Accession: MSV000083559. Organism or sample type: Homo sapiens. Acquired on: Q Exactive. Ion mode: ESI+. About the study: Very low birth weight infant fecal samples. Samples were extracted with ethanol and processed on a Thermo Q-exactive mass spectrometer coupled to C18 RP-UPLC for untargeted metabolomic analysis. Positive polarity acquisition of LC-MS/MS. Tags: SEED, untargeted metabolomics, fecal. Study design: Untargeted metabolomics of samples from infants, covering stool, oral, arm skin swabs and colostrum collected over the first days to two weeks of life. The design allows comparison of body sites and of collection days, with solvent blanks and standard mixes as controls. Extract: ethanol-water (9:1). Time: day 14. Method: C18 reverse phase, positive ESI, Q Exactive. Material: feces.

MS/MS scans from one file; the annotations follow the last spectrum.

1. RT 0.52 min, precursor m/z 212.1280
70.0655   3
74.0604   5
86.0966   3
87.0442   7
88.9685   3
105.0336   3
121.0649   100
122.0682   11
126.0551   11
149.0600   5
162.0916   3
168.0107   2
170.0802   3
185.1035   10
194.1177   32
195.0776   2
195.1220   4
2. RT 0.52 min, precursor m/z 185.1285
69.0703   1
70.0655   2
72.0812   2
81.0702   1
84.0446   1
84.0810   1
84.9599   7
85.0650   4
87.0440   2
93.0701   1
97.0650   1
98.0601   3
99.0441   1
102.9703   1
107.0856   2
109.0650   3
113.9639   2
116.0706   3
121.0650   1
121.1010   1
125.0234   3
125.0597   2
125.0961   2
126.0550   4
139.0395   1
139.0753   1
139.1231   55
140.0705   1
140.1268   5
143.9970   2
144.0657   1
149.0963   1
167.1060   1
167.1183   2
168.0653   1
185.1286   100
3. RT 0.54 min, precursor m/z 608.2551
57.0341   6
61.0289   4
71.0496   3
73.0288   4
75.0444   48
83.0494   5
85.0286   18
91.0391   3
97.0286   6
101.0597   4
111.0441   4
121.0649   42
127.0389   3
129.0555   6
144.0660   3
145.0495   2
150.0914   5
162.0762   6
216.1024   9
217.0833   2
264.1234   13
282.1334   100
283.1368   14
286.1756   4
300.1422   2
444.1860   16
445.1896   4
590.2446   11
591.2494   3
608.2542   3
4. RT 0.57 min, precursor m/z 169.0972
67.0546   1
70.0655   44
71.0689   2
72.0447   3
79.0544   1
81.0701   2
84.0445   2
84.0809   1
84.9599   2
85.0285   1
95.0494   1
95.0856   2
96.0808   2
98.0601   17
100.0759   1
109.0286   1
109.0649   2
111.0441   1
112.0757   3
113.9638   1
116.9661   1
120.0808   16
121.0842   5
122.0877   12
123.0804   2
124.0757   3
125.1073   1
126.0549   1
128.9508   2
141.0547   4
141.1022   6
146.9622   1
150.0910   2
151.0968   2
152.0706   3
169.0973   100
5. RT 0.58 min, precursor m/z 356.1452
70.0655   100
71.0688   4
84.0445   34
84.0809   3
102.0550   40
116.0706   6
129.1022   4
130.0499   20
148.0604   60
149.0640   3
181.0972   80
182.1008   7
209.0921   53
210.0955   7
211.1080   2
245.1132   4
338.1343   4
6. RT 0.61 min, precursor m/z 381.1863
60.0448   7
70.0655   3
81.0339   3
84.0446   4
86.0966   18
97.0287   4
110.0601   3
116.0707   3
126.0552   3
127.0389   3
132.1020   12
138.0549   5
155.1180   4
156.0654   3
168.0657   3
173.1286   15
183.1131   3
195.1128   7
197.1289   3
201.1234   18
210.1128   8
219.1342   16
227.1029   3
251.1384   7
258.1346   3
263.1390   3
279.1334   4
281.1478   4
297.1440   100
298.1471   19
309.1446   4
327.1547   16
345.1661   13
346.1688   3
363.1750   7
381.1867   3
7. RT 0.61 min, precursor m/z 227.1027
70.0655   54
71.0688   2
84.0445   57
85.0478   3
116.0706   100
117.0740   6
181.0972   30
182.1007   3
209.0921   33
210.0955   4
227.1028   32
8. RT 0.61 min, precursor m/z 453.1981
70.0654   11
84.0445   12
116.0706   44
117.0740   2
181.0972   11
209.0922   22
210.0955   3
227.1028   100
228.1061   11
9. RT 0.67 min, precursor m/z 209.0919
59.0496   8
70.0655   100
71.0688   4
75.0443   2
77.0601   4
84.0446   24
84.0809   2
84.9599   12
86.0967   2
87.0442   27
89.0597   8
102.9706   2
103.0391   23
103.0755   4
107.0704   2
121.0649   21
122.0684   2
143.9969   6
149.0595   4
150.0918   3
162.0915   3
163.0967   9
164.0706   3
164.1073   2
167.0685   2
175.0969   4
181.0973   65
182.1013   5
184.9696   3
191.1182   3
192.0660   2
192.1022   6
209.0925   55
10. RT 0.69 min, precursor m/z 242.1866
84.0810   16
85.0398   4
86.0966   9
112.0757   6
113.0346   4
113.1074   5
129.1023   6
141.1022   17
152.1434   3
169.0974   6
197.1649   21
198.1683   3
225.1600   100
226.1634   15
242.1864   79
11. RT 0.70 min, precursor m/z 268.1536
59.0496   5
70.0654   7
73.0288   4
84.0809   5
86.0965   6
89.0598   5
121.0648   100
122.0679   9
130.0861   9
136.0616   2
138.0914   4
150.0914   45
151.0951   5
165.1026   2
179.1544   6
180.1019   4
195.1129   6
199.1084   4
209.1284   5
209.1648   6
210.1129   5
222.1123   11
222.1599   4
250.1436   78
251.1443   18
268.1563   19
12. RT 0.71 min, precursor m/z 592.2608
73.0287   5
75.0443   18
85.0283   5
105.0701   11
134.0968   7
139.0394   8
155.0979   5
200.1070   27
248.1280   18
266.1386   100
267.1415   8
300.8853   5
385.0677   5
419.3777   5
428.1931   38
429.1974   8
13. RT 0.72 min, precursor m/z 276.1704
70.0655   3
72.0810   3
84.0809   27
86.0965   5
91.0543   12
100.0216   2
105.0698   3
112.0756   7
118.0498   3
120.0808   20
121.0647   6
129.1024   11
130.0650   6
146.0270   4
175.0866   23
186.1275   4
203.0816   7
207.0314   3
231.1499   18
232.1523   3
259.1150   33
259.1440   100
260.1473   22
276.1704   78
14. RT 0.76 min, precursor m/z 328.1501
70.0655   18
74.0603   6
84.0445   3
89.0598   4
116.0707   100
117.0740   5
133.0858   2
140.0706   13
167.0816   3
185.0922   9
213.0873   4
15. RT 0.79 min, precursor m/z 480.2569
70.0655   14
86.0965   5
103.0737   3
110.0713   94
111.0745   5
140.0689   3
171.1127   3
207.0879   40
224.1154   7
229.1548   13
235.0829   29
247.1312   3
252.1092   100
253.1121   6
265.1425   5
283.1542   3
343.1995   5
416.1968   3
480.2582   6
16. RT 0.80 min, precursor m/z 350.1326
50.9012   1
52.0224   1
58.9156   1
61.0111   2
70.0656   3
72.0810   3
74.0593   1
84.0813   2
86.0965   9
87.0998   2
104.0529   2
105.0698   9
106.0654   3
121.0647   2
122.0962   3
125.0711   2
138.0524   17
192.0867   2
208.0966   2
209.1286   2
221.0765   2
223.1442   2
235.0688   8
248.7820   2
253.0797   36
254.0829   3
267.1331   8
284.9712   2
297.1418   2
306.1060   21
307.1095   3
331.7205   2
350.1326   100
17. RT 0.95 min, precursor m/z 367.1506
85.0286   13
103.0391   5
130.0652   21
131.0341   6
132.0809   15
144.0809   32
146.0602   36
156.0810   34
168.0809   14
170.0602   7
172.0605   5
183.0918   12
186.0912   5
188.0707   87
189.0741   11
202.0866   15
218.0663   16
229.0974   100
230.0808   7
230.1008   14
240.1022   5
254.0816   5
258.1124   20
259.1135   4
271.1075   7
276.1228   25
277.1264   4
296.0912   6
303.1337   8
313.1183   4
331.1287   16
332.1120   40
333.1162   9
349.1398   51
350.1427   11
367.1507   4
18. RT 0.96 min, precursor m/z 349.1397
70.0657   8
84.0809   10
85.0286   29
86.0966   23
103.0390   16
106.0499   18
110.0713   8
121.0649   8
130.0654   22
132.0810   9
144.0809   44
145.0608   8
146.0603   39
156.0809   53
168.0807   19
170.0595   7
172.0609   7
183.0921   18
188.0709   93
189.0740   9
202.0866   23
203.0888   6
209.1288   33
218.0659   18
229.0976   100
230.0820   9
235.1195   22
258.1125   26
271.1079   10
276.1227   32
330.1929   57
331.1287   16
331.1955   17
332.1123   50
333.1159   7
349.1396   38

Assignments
1 (212.1280): Ion formula C11H18NO3+; adduct and structure open.
2 (185.1285): Ion C9H17N2O2+, likely [M+H]+ of C9H16N2O2; structure open. Estimated probability 0.91.
Possible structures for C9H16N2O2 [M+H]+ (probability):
  2-(3-cyanopropylamino)-3-methylbutanoic acid, CC(C)C(NCCCC#N)C(=O)O 7%
  1-pyrrolidin-1-ylpyrrolidine-2-carboxylic acid, O=C(O)C1CCCN1N1CCCC1 4%
  other 89%
3 (608.2551): Ion C26H42NO15+, likely [M+H]+ of C26H41NO15; structure open. Class: Organooxygen compounds.
4 (169.0972): Fragments: 141.1022 C7H13N2O+, 98.0601 C5H8NO+, 70.0655 C4H8N+. Ion C8H13N2O2+, likely [M+H]+ of C8H12N2O2; structure open. Class: Carboxylic acids and derivatives. Estimated probability 0.94.
Possible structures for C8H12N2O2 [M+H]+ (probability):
  Cyclo(-Ala-Pro), CC1N=C(O)C2CCCN2C1=O 48%
  other 52%
5 (356.1452): Ion C15H22N3O7+, likely [M+H]+ of C15H21N3O7; structure open. Class: Polypeptides. Estimated probability 0.93.
Possible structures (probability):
  O=C(O)CCC(NC(=O)C1CCCN1C(=O)C1CCC(=O)N1)C(=O)O as [M+H]+ (in silico) 18%
  Glu-Pro-Glu, NC(CCC(=O)O)C(=O)N1CCCC1C(=O)NC(CCC(=O)O)C(=O)O as [M+H-H2O]+ 4%
  other 78%
6 (381.1863): Ion C15H29N2O9+, likely [M+H]+ of C15H28N2O9; structure open. Class: Carboxylic acids and derivatives.
7 (227.1027): Putatively PyroGlu-Pro (C10H14N2O4, [M+H]+): O=C1CCC(C(=O)N2CCCC2C(=O)O)N1
8 (453.1981): Ion formula C20H29N4O8+; adduct and structure open.
9 (209.0919): Ion formula C10H13N2O3+; adduct and structure open.
Possible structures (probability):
  1,7-diazatricyclo[7.3.0.03,7]dodecane-2,6,8-trione, O=C1C2CCC(=O)N2C(=O)C2CCCN12 as [M+H]+ 23%
  Cyclo(Pro-Glu), O=C(O)CCC1NC(=O)C2CCCN2C1=O as [M+H-H2O]+ 6%
  PyroGlu-Pro, O=C1CCC(C(=O)N2CCCC2C(=O)O)N1 as [M+H-H2O]+ 3%
  other 68%
10 (242.1866): Ion C12H24N3O2+, likely [M+H]+ of C12H23N3O2; structure open. Estimated probability 0.74.
Possible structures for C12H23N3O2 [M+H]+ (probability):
  3-(4-aminobutyl)-6-(2-methylpropyl)piperazine-2,5-dione, CC(C)CC1NC(=O)C(CCCCN)NC1=O 40%
  3-(4-aminobutyl)-6-[(2S)-butan-2-yl]piperazine-2,5-dione, CCC(C)C1NC(=O)C(CCCCN)NC1=O (in silico) 10%
  other 50%
11 (268.1536): Best ion formula, uncertain: C14H22NO4+. Estimated probability 0.66.
12 (592.2608): Ion C26H42NO14+, likely [M+H]+ of C26H41NO14; structure open. Class: Organooxygen compounds. Estimated probability 0.98.
13 (276.1704): Ion formula C15H22N3O2+; adduct and structure open. Class: Carboxylic acids and derivatives.
Possible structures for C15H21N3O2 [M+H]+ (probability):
  3-(4-aminobutyl)-6-benzylpiperazine-2,5-dione, NCCCCC1NC(=O)C(Cc2ccccc2)NC1=O 41%
  other 59%
14 (328.1501): Fragments: 140.0706 C7H10NO2+, 116.0707 C5H10NO2+, 70.0655 C4H8N+. Ion C14H22N3O6+, likely [M+H]+ of C14H21N3O6; structure open. Estimated probability 0.91.
Possible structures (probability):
  CC(O)C(NC(=O)C1CCC(=O)N1)C(=O)N1CCCC1C(=O)O as [M+H]+ (in silico) 16%
  Glu-Thr-Pro, CC(O)C(NC(=O)C(N)CCC(=O)O)C(=O)N1CCCC1C(=O)O as [M+H-H2O]+ 5%
  other 79%
15 (480.2569): Assigned ions: 252.1092 C10H14N5O3+, 235.0829 C10H11N4O3+, 229.1548 C11H21N2O3+, 207.0879 C9H11N4O2+, 110.0713 C5H8N3+, 70.0655 C4H8N+. Ion C21H34N7O6+, likely [M+H]+ of C21H33N7O6; structure open. Class: Polypeptides. Estimated probability 0.99.
16 (350.1326): Ion C14H21N3NaO6+, likely [M+Na]+ of C14H21N3O6; structure open.
Possible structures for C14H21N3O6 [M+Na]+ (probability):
  CC(O)C(NC(=O)C1CCC(=O)N1)C(=O)N1CCCC1C(=O)O (in silico) 19%
  Pro-Asp-Pro, O=C(O)CC(NC(=O)C1CCCN1)C(=O)N1CCCC1C(=O)O 5%
  Asp-Pro-Pro, NC(CC(=O)O)C(=O)N1CCCC1C(=O)N1CCCC1C(=O)O 4%
  other 72%
17 (367.1506): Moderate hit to 1-beta-D-Glucopyranosyl-L-tryptophan, NC(Cc1cn(C2OC(CO)C(O)C(O)C2O)c2ccccc12)C(=O)O; C17H22N2O7 as [M+H]+. The formula is firmer than the structure.
18 (349.1397): Ion formula C17H21N2O6+; adduct and structure open. Possibly an in-source product of 17.
